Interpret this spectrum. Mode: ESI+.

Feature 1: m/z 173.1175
67.055 = 17 (C5H7+);
69.034 = 19 (C4H5O+);
81.070 = 14 (C6H9+ (C3H8O3 lost));
87.044 = 38 (C4H7O2+ (C5H10O lost));
90.948 = 18;
93.070 = 20 (C7H9+ (C2H8O3 lost));
95.086 = 100 (C7H11+ (C2H6O3 lost));
97.065 = 15 (C6H9O+ (C3H8O2 lost));
100.112 = 14;
109.101 = 45 (C8H13+ (CH2O2 + H2O lost));
115.039 = 19 (C5H7O3+ (C4H10 lost));
119.086 = 44 (C9H11+ (3 H2O lost));
128.144 = 14;
131.930 = 17;
137.096 = 72 (C9H13O+ (2 H2O lost));
149.941 = 20;
149.961 = 23;
155.107 = 17 (C9H15O2+ (H2O lost))
ID: Ion formula C9H17O3+; adduct and structure open. Confidence 1.00. Retention 1.7 min.

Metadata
Organism or sample type: Mus musculus
MS platform: Q Exactive
Preparation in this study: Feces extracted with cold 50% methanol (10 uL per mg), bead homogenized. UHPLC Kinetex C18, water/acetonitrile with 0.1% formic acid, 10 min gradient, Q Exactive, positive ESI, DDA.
Method: C18 positive mode DDA Q Exactive
Material: serum
Project: Maternal Infant Mouse Antibiotics
